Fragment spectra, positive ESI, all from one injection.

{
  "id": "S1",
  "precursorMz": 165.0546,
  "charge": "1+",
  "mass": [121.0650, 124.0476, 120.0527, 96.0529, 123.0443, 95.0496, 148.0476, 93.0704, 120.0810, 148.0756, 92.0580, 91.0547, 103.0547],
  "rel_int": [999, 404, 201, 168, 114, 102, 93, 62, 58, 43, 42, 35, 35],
  "assignment": ["C8H9O+ (loss of CO2)", "", "", "", "C7H7O2+ (loss of C2H2O)", "C6H7O+ (loss of C3H2O2)", "", "C7H9+ (loss of C2O3)", "", "", "", "", ""]
}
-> Ion formula C9H9O3+; adduct and structure open. Estimated probability 1.00. Eluted at 2.0 min.

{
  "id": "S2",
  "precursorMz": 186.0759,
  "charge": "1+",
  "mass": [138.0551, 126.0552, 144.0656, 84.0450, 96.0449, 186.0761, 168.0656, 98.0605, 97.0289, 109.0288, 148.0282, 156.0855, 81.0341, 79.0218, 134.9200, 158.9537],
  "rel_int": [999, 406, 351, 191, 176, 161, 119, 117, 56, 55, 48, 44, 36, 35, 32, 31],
  "assignment": ["C7H8NO2+ (loss of CH4O2)", "C6H8NO2+ (loss of C2H4O2)", "C6H10NO3+ (loss of C2H2O)", "C4H6NO+", "C5H6NO+ (loss of C3H6O3)", "precursor", "C8H10NO3+ (loss of H2O)", "C5H8NO+ (loss of C3H4O3)", "C5H5O2+ (loss of C3H7NO2)", "C6H5O2+ (loss of C2H7NO2)", "", "", "", "", "", ""]
}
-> Ion formula C8H12NO4+; adduct and structure open. Class: Organooxygen compounds. Estimated probability 1.00. Eluted at 1.8 min.
Ranked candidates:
N-acetylglucosamine, CC(=O)NC1C(O)OC(CO)C(O)C1O as [M+H-2H2O]+ (0.30)
N-Acetyl-D-Mannosamine, CC(=O)NC(C=O)C(O)C(O)C(O)CO as [M+H-2H2O]+ (0.13)
CC(=O)NC1C2OCC(O2)C(O)C1O as [M+H-H2O]+ (0.09)
2-Acetamidoglucal, CC(=O)NC1=COC(CO)C(O)C1O as [M+H-H2O]+ (0.08)
CC(=O)NC1=CC(O)C(CO)OC1O as [M+H-H2O]+ (0.06)
not listed (0.34)

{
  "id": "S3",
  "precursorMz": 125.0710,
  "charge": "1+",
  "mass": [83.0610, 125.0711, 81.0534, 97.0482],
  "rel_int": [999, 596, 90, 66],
  "assignment": ["C4H7N2+ (loss of C2H2O)", "precursor", "", ""]
}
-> Ion C6H9N2O+, likely [M+H]+ of C6H8N2O; structure open. Estimated probability 0.88. Eluted at 1.9 min.

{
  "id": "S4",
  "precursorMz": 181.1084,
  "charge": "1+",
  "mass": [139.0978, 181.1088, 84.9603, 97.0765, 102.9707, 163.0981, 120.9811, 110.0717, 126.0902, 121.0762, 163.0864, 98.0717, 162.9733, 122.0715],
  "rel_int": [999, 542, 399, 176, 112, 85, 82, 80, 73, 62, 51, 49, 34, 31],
  "assignment": ["C6H11N4+ (loss of C2H2O)", "precursor", "", "C5H9N2+ (loss of C3H4N2O)", "", "C8H11N4+ (loss of H2O)", "", "C5H8N3+ (loss of C3H5NO)", "", "C7H9N2+ (loss of CH4N2O)", "", "C4H8N3+ (loss of C4H5NO)", "", ""]
}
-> Ion C8H13N4O+, likely [M+H]+ of C8H12N4O; structure open. Estimated probability 0.93. Eluted at 2.1 min.

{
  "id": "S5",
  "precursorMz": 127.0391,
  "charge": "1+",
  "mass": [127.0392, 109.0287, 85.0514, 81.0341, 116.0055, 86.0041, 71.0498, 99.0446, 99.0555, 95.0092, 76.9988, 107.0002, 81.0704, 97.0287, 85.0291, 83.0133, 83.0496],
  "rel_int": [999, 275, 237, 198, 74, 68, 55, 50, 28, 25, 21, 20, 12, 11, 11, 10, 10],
  "assignment": ["precursor", "C6H5O2+ (loss of H2O)", "", "C5H5O+ (loss of CH2O2)", "", "", "C4H7O+ (loss of C2O2)", "C5H7O2+ (loss of CO)", "", "", "", "", "", "C5H5O2+ (loss of CH2O)", "", "", ""]
}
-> Ion formula C6H7O3+; adduct and structure open. Class: Phenols. Estimated probability 1.00. Eluted at 2.0 min.

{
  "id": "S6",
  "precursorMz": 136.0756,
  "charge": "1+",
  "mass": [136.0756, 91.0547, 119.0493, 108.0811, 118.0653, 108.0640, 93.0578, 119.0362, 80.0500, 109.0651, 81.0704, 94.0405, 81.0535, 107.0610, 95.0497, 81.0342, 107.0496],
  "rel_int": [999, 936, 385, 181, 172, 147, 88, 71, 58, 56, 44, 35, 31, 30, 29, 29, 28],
  "assignment": ["precursor", "C7H7+ (loss of CH3NO)", "C8H7O+ (loss of NH3)", "C7H10N+ (loss of CO)", "C8H8N+ (loss of H2O)", "", "", "", "C5H6N+ (loss of C3H4O)", "", "C6H9+ (loss of C2HNO)", "", "", "", "", "", ""]
}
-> Ion formula C8H10NO+; adduct and structure open. Estimated probability 1.00. Eluted at 1.8 min.

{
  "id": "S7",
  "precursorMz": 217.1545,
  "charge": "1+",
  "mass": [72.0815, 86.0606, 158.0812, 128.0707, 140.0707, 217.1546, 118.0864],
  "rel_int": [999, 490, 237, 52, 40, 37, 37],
  "assignment": ["C4H10N+", "C4H8NO+", "C7H12NO3+ (loss of C3H9N)", "C6H10NO2+ (loss of C4H11NO)", "C7H10NO2+ (loss of C3H11NO)", "precursor", ""]
}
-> Ion C10H21N2O3+, likely [M+H]+ of C10H20N2O3; structure open. Estimated probability 0.97. Eluted at 2.1 min.

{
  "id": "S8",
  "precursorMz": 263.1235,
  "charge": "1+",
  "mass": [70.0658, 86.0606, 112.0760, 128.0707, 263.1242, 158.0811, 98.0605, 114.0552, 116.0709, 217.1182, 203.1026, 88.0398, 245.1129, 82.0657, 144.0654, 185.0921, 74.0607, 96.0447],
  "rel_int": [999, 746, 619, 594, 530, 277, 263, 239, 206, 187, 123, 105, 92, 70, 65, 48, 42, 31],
  "assignment": ["C4H8N+", "C4H8NO+", "C6H10NO+", "C6H10NO2+", "precursor", "C7H12NO3+", "C5H8NO+", "C5H8NO2+", "C5H10NO2+", "C9H17N2O4+ (loss of CH2O2)", "C8H15N2O4+ (loss of C2H4O2)", "C3H6NO2+", "C10H17N2O5+ (loss of H2O)", "C5H8N+", "C6H10NO3+", "C8H13N2O3+ (loss of C2H6O3)", "C3H8NO+", ""]
}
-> Ion C10H19N2O6+, likely [M+H]+ of C10H18N2O6; structure open. Estimated probability 0.99. Eluted at 1.9 min.

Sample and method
MS platform: Q Exactive
Sample: run type: medium control; extract: methanol; medium: MYM
Data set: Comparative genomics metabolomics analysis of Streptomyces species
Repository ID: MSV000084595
